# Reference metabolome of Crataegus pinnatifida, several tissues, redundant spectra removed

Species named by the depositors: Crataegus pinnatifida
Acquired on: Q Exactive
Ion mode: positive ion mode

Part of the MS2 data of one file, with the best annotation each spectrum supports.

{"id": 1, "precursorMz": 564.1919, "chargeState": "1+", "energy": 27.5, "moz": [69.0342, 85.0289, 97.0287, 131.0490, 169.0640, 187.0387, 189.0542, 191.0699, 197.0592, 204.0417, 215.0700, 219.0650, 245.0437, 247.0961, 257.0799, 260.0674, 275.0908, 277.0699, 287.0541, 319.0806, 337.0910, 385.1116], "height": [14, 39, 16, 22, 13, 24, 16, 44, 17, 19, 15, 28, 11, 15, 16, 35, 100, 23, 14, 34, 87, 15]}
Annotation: Ion C23H34NO15+, likely [M+NH4]+ of C23H30O15; structure open. Confidence 0.98.
Fragment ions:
- 69.0342: C4H5O+
- 85.0289: C4H5O2+
- 97.0287: C5H5O2+
- 131.0490: C9H7O+
- 169.0640: C12H9O+
- 187.0387: C11H7O3+
- 189.0542: C11H9O3+
- 191.0699: C11H11O3+
- 197.0592: C13H9O2+
- 204.0417: C11H8O4+•
- 215.0700: C13H11O3+
- 219.0650: C12H11O4+
- 245.0437: C13H9O5+
- 247.0961: C14H15O4+
- 260.0674: C14H12O5+•
- 275.0908: C15H15O5+
- 337.0910: C16H17O8+

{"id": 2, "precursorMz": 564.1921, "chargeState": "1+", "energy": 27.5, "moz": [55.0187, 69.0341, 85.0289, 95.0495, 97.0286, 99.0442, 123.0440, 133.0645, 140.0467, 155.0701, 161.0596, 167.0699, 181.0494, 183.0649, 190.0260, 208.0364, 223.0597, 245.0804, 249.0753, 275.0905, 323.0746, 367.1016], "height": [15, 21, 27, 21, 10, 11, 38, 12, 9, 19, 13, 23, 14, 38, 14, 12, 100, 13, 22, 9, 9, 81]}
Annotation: Best formula C23H30O15 as [M+NH4]+; not identified further.
Fragment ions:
- 55.0187: C3H3O+
- 69.0341: C4H5O+
- 85.0289: C4H5O2+
- 95.0495: C6H7O+
- 97.0286: C5H5O2+
- 99.0442: C5H7O2+
- 123.0440: C7H7O2+
- 133.0645: C9H9O+
- 155.0701: C8H11O3+
- 161.0596: C10H9O2+
- 167.0699: C9H11O3+
- 181.0494: C9H9O4+
- 183.0649: C9H11O4+
- 190.0260: C10H6O4+•
- 208.0364: C10H8O5+•
- 223.0597: C11H11O5+
- 245.0804: C14H13O4+
- 249.0753: C13H13O5+
- 367.1016: C17H19O9+ loss of C6H15NO6

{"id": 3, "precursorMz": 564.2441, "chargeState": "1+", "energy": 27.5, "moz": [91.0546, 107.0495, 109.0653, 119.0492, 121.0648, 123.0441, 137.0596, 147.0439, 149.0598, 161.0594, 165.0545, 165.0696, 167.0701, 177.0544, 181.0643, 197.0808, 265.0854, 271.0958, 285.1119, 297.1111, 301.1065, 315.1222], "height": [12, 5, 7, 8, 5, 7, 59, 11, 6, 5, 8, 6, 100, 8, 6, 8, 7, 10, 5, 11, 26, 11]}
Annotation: Ion C28H38NO11+, likely [M+NH4]+ of C28H34O11; structure open. Class: Dibenzylbutane lignans. Confidence 0.99.
Fragment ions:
- 91.0546: C7H7+
- 107.0495: C7H7O+
- 109.0653: C7H9O+
- 119.0492: C8H7O+
- 121.0648: C8H9O+
- 123.0441: C7H7O2+
- 137.0596: C8H9O2+
- 147.0439: C9H7O2+
- 149.0598: C9H9O2+
- 161.0594: C10H9O2+
- 165.0545: C9H9O3+
- 165.0696: C13H9+
- 167.0701: C9H11O3+
- 177.0544: C10H9O3+
- 181.0643: C13H9O+
- 197.0808: C10H13O4+
- 265.0854: C17H13O3+
- 271.0958: C16H15O4+
- 285.1119: C17H17O4+
- 301.1065: C17H17O5+
- 315.1222: C18H19O5+

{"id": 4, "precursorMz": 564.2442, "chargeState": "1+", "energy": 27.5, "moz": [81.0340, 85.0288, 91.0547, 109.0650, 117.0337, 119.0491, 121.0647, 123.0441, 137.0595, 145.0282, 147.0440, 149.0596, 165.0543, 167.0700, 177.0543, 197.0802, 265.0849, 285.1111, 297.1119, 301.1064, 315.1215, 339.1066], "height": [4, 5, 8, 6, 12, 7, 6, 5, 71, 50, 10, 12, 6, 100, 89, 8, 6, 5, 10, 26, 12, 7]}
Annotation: Ion C28H38NO11+, likely [M+NH4]+ of C28H34O11; structure open. Class: Dibenzylbutane lignans. Confidence 1.00.
Fragment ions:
- 81.0340: C5H5O+
- 85.0288: C4H5O2+
- 91.0547: C7H7+
- 109.0650: C7H9O+
- 117.0337: C8H5O+
- 119.0491: C8H7O+
- 121.0647: C8H9O+
- 123.0441: C7H7O2+
- 137.0595: C8H9O2+
- 145.0282: C9H5O2+
- 147.0440: C9H7O2+
- 149.0596: C9H9O2+
- 165.0543: C9H9O3+
- 167.0700: C9H11O3+
- 177.0543: C10H9O3+
- 197.0802: C10H13O4+
- 297.1119: C18H17O4+
- 301.1064: C17H17O5+
- 339.1066: C16H19O8+

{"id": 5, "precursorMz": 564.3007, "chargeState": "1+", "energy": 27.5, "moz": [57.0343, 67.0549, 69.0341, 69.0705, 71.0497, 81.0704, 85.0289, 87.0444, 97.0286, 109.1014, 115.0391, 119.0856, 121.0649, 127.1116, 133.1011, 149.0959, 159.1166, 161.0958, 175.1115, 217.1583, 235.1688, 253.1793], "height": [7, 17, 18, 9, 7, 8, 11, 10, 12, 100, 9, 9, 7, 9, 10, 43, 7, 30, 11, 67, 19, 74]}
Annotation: Ion C26H46NO12+, likely [M+NH4]+ of C26H42O12; structure open. Class: Prenol lipids. Confidence 0.99.
Fragment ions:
- 57.0343: C3H5O+
- 67.0549: C5H7+
- 69.0341: C4H5O+
- 69.0705: C5H9+
- 71.0497: C4H7O+
- 81.0704: C6H9+
- 85.0289: C4H5O2+
- 87.0444: C4H7O2+
- 97.0286: C5H5O2+
- 109.1014: C8H13+
- 115.0391: C5H7O3+
- 119.0856: C9H11+
- 121.0649: C8H9O+
- 127.1116: C8H15O+
- 133.1011: C10H13+
- 149.0959: C10H13O+
- 159.1166: C12H15+
- 161.0958: C11H13O+
- 175.1115: C12H15O+
- 217.1583: C15H21O+
- 235.1688: C15H23O2+
- 253.1793: C15H25O3+

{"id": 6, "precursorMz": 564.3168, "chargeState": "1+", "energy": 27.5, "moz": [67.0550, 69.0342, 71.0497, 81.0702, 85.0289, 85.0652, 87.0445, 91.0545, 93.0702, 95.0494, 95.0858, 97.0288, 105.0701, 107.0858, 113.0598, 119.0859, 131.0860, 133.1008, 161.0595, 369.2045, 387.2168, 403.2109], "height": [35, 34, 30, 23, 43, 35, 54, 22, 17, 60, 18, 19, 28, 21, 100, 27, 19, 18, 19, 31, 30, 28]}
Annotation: Ion C30H46NO9+, likely [M+NH4]+ of C30H42O9; structure open. Confidence 0.98.
Fragment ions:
- 67.0550: C5H7+
- 69.0342: C4H5O+
- 71.0497: C4H7O+
- 81.0702: C6H9+
- 85.0289: C4H5O2+
- 85.0652: C5H9O+
- 87.0445: C4H7O2+
- 91.0545: C7H7+
- 93.0702: C7H9+
- 95.0494: C6H7O+
- 95.0858: C7H11+
- 97.0288: C5H5O2+
- 105.0701: C8H9+
- 107.0858: C8H11+
- 113.0598: C6H9O2+
- 119.0859: C9H11+
- 131.0860: C10H11+
- 133.1008: C10H13+
- 161.0595: C10H9O2+
- 387.2168: C23H31O5+ loss of C7H15NO4
- 403.2109: C23H31O6+ loss of C7H15NO3

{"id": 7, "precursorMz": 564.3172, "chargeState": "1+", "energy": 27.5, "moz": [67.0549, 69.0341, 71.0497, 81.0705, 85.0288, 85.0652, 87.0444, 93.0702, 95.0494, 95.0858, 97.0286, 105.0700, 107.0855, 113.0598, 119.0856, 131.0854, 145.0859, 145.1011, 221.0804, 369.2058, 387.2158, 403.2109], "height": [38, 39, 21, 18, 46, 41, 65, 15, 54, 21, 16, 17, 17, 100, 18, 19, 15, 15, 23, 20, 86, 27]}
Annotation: Ion C30H46NO9+, likely [M+NH4]+ of C30H42O9; structure open. Confidence 0.96.
Fragment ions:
- 67.0549: C5H7+
- 69.0341: C4H5O+
- 71.0497: C4H7O+
- 81.0705: C6H9+
- 85.0288: C4H5O2+
- 85.0652: C5H9O+
- 87.0444: C4H7O2+
- 93.0702: C7H9+
- 95.0494: C6H7O+
- 95.0858: C7H11+
- 97.0286: C5H5O2+
- 105.0700: C8H9+
- 107.0855: C8H11+
- 113.0598: C6H9O2+
- 119.0856: C9H11+
- 131.0854: C10H11+
- 145.0859: C7H13O3+
- 145.1011: C11H13+
- 221.0804: C12H13O4+
- 369.2058: C23H29O4+ loss of C7H17NO5
- 387.2158: C23H31O5+ loss of C7H15NO4
- 403.2109: C23H31O6+ loss of C7H15NO3

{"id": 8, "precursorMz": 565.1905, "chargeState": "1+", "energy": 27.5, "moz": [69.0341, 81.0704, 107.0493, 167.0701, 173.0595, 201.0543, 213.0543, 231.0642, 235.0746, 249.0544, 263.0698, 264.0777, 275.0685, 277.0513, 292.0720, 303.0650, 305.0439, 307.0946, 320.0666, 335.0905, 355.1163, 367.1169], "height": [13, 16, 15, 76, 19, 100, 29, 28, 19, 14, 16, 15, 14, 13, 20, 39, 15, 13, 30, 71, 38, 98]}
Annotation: Ion C27H33O13+, likely [M+H]+ of C27H32O13; structure open. Confidence 0.97.
Fragment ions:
- 69.0341: C4H5O+
- 81.0704: C6H9+
- 107.0493: C7H7O+
- 167.0701: C9H11O3+
- 173.0595: C11H9O2+
- 201.0543: C12H9O3+
- 213.0543: C13H9O3+
- 235.0746: C16H11O2+
- 249.0544: C16H9O3+
- 263.0698: C17H11O3+
- 264.0777: C17H12O3+•
- 303.0650: C19H11O4+
- 367.1169: C21H19O6+ loss of C6H14O7
Candidates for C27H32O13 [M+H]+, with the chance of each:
- COc1cc(C2Oc3c(OC)cc(C=CC(=O)OC4OC(CO)C(O)C(O)C4O)cc3C2CO)cc(OC)c1O (in silico), p=0.13
- COc1cc(C2Oc3c(OC)cc(C=CC(=O)O)cc3C2CO)cc(OC)c1OC1OC(CO)C(O)C(O)C1O (in silico), p=0.04
- COc1cc(C2Oc3c(OC)cc(C=CC(=O)O)cc3C2COC2OC(CO)C(O)C(O)C2O)cc(OC)c1O (in silico), p=0.03
- none of these, p=0.80

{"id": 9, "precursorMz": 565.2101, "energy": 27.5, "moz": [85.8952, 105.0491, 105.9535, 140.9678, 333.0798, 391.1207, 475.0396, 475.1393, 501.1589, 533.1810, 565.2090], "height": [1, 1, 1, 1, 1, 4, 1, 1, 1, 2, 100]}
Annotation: Unknown.

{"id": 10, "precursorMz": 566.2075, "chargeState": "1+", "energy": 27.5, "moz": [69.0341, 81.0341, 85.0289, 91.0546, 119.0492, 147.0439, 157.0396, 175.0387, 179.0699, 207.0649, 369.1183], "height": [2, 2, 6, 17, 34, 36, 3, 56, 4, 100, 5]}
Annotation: Ion C23H36NO15+, likely [M+NH4]+ of C23H32O15; structure open. Class: Cinnamic acids and derivatives. Confidence 1.00.
Fragment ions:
- 85.0289: C4H5O2+
- 91.0546: C7H7+
- 119.0492: C8H7O+
- 147.0439: C9H7O2+
- 175.0387: C10H7O3+
- 179.0699: C10H11O3+
- 207.0649: C11H11O4+
- 369.1183: C17H21O9+ loss of C6H15NO6

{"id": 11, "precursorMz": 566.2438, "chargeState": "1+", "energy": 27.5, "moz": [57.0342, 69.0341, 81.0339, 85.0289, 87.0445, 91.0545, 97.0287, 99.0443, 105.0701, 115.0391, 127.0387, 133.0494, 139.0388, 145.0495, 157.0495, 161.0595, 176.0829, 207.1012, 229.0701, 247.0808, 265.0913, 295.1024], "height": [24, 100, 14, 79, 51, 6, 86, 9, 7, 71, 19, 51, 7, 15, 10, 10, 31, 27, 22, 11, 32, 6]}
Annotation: Ion C24H40NO14+, likely [M+NH4]+ of C24H36O14; structure open. Confidence 0.99.
Fragment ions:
- 57.0342: C3H5O+
- 69.0341: C4H5O+
- 81.0339: C5H5O+
- 85.0289: C4H5O2+
- 87.0445: C4H7O2+
- 91.0545: C7H7+
- 97.0287: C5H5O2+
- 99.0443: C5H7O2+
- 105.0701: C8H9+
- 115.0391: C5H7O3+
- 127.0387: C6H7O3+
- 133.0494: C5H9O4+
- 139.0388: C7H7O3+
- 145.0495: C6H9O4+
- 157.0495: C7H9O4+
- 161.0595: C10H9O2+
- 176.0829: C11H12O2+•
- 207.1012: C12H15O3+
- 229.0701: C10H13O6+
- 247.0808: C10H15O7+
- 265.0913: C10H17O8+
- 295.1024: C11H19O9+

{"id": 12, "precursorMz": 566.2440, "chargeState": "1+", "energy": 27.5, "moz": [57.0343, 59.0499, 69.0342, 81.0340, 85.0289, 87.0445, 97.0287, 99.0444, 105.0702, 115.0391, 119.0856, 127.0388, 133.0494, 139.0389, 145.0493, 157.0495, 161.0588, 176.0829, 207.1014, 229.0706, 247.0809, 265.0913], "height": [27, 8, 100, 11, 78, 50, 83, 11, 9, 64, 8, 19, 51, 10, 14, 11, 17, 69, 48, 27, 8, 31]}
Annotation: Ion C24H40NO14+, likely [M+NH4]+ of C24H36O14; structure open. Confidence 0.99.
Fragment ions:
- 57.0343: C3H5O+
- 59.0499: C3H7O+
- 69.0342: C4H5O+
- 81.0340: C5H5O+
- 85.0289: C4H5O2+
- 87.0445: C4H7O2+
- 97.0287: C5H5O2+
- 99.0444: C5H7O2+
- 105.0702: C8H9+
- 115.0391: C5H7O3+
- 119.0856: C9H11+
- 127.0388: C6H7O3+
- 133.0494: C5H9O4+
- 139.0389: C7H7O3+
- 145.0493: C6H9O4+
- 157.0495: C7H9O4+
- 176.0829: C11H12O2+•
- 207.1014: C12H15O3+
- 229.0706: C10H13O6+
- 247.0809: C10H15O7+
- 265.0913: C10H17O8+

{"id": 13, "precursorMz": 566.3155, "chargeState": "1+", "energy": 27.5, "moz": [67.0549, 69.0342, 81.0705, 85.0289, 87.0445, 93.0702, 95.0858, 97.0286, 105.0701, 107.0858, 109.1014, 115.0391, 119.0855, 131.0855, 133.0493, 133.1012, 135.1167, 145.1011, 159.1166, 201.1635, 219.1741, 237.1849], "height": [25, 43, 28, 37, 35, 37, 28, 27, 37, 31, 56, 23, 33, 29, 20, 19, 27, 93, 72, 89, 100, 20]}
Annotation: Ion C26H48NO12+, likely [M+NH4]+ of C26H44O12; structure open. Confidence 0.99.
Fragment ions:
- 67.0549: C5H7+
- 69.0342: C4H5O+
- 81.0705: C6H9+
- 85.0289: C4H5O2+
- 87.0445: C4H7O2+
- 93.0702: C7H9+
- 95.0858: C7H11+
- 97.0286: C5H5O2+
- 105.0701: C8H9+
- 107.0858: C8H11+
- 109.1014: C8H13+
- 115.0391: C5H7O3+
- 119.0855: C9H11+
- 131.0855: C10H11+
- 133.0493: C5H9O4+
- 133.1012: C10H13+
- 135.1167: C10H15+
- 145.1011: C11H13+
- 159.1166: C12H15+
- 201.1635: C15H21+
- 219.1741: C15H23O+
- 237.1849: C15H25O2+

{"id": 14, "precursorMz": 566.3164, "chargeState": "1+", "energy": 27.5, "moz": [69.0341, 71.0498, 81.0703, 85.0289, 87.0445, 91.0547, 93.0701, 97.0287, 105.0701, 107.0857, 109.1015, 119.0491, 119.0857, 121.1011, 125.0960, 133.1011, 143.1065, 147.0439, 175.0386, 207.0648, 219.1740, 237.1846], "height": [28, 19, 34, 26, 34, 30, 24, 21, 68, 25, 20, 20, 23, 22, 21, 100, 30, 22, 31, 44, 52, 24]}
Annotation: Ion C26H48NO12+, likely [M+NH4]+ of C26H44O12; structure open. Confidence 0.95.
Fragment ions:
- 69.0341: C4H5O+
- 71.0498: C4H7O+
- 81.0703: C6H9+
- 85.0289: C4H5O2+
- 87.0445: C4H7O2+
- 91.0547: C7H7+
- 93.0701: C7H9+
- 97.0287: C5H5O2+
- 105.0701: C8H9+
- 107.0857: C8H11+
- 109.1015: C8H13+
- 119.0491: C8H7O+
- 119.0857: C9H11+
- 121.1011: C9H13+
- 125.0960: C8H13O+
- 133.1011: C10H13+
- 143.1065: C8H15O2+
- 147.0439: C9H7O2+
- 175.0386: C10H7O3+
- 207.0648: C11H11O4+
- 219.1740: C15H23O+
- 237.1846: C15H25O2+

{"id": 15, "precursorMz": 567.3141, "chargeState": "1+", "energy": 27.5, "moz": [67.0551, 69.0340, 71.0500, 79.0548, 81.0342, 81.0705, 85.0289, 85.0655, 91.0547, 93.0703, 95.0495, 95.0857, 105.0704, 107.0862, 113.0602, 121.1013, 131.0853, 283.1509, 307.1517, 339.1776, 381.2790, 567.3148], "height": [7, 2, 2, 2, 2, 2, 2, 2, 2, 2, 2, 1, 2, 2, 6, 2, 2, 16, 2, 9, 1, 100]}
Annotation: Ion C28H48NaO10+, likely [M+Na]+ of C28H48O10; structure open. Confidence 0.91.
Fragment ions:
- 67.0551: C5H7+
- 69.0340: C4H5O+
- 71.0500: C4H7O+
- 79.0548: C6H7+
- 81.0342: C5H5O+
- 81.0705: C6H9+
- 85.0289: C4H5O2+
- 85.0655: C5H9O+
- 91.0547: C7H7+
- 93.0703: C7H9+
- 95.0495: C6H7O+
- 95.0857: C7H11+
- 105.0704: C8H9+
- 107.0862: C8H11+
- 113.0602: C6H9O2+
- 121.1013: C9H13+
- 131.0853: C10H11+
- 283.1509: C13H24NaO5+
- 307.1517: C15H24NaO5+
- 339.1776: C16H28NaO6+
- 381.2790: C26H37O2+ loss of C2H11NaO8
- 567.3148: C28H48NaO10+ precursor

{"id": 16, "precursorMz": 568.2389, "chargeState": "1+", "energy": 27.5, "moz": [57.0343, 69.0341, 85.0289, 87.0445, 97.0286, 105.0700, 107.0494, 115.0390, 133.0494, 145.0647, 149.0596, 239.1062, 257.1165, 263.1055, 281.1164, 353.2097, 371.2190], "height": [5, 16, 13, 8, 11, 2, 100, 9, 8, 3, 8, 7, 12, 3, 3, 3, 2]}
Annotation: Ion C27H38NO12+, likely [M+NH4]+ of C27H34O12; structure open. Confidence 0.98.
Fragment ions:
- 57.0343: C3H5O+
- 69.0341: C4H5O+
- 85.0289: C4H5O2+
- 87.0445: C4H7O2+
- 97.0286: C5H5O2+
- 107.0494: C7H7O+
- 115.0390: C5H7O3+
- 133.0494: C5H9O4+
- 149.0596: C9H9O2+
- 239.1062: C16H15O2+
- 257.1165: C16H17O3+

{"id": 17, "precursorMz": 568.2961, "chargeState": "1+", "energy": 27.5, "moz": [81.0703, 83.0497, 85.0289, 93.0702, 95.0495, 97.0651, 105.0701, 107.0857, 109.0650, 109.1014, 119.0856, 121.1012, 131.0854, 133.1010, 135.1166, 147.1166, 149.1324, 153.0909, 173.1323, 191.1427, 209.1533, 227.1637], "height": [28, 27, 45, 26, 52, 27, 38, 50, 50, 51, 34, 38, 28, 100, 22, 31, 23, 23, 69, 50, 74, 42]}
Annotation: Ion C25H46NO13+, likely [M+NH4]+ of C25H42O13; structure open. Confidence 0.97.
Fragment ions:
- 81.0703: C6H9+
- 83.0497: C5H7O+
- 85.0289: C4H5O2+
- 93.0702: C7H9+
- 95.0495: C6H7O+
- 97.0651: C6H9O+
- 105.0701: C8H9+
- 107.0857: C8H11+
- 109.0650: C7H9O+
- 109.1014: C8H13+
- 119.0856: C9H11+
- 121.1012: C9H13+
- 131.0854: C10H11+
- 133.1010: C10H13+
- 135.1166: C10H15+
- 147.1166: C11H15+
- 149.1324: C11H17+
- 153.0909: C9H13O2+
- 173.1323: C13H17+
- 191.1427: C13H19O+
- 209.1533: C13H21O2+
- 227.1637: C13H23O3+

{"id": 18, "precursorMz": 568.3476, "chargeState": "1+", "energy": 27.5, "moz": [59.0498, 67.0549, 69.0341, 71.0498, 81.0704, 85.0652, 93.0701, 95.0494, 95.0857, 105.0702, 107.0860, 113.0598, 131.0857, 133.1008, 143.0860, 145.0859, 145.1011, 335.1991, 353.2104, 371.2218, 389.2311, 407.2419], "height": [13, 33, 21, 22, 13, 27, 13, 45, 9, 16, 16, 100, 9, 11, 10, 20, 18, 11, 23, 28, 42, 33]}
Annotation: Ion C30H50NO9+, likely [M+NH4]+ of C30H46O9; structure open. Class: Steroids and steroid derivatives. Confidence 1.00.
Fragment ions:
- 59.0498: C3H7O+
- 67.0549: C5H7+
- 69.0341: C4H5O+
- 71.0498: C4H7O+
- 81.0704: C6H9+
- 85.0652: C5H9O+
- 93.0701: C7H9+
- 95.0494: C6H7O+
- 95.0857: C7H11+
- 105.0702: C8H9+
- 107.0860: C8H11+
- 113.0598: C6H9O2+
- 131.0857: C10H11+
- 133.1008: C10H13+
- 143.0860: C11H11+
- 145.0859: C7H13O3+
- 145.1011: C11H13+
- 407.2419: C23H35O6+ loss of C7H15NO3

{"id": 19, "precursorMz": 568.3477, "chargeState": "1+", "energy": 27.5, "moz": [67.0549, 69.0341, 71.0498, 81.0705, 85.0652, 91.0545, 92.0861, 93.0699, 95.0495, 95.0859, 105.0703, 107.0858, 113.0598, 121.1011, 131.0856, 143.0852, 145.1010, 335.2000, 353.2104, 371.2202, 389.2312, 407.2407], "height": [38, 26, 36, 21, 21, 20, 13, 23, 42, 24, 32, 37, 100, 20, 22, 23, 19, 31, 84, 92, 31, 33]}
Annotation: Ion C30H50NO9+, likely [M+NH4]+ of C30H46O9; structure open. Class: Steroids and steroid derivatives. Confidence 0.99.
Fragment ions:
- 67.0549: C5H7+
- 69.0341: C4H5O+
- 71.0498: C4H7O+
- 81.0705: C6H9+
- 85.0652: C5H9O+
- 91.0545: C7H7+
- 93.0699: C7H9+
- 95.0495: C6H7O+
- 95.0859: C7H11+
- 105.0703: C8H9+
- 107.0858: C8H11+
- 113.0598: C6H9O2+
- 121.1011: C9H13+
- 131.0856: C10H11+
- 143.0852: C11H11+
- 145.1010: C11H13+
- 389.2312: C23H33O5+ loss of C7H17NO4

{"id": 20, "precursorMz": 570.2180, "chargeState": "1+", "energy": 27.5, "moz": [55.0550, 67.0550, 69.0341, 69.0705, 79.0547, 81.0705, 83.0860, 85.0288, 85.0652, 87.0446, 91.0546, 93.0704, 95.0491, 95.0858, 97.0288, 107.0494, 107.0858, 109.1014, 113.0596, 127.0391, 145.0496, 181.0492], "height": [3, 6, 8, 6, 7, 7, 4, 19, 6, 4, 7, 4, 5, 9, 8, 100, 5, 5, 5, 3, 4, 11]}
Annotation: Ion C26H36NO13+, likely [M+NH4]+ of C26H32O13; structure open. Class: Organooxygen compounds. Confidence 0.94.
Fragment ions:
- 67.0550: C5H7+
- 69.0341: C4H5O+
- 69.0705: C5H9+
- 79.0547: C6H7+
- 81.0705: C6H9+
- 83.0860: C6H11+
- 85.0288: C4H5O2+
- 85.0652: C5H9O+
- 91.0546: C7H7+
- 93.0704: C7H9+
- 95.0491: C6H7O+
- 95.0858: C7H11+
- 97.0288: C5H5O2+
- 107.0494: C7H7O+
- 107.0858: C8H11+
- 109.1014: C8H13+
- 113.0596: C6H9O2+
- 181.0492: C9H9O4+
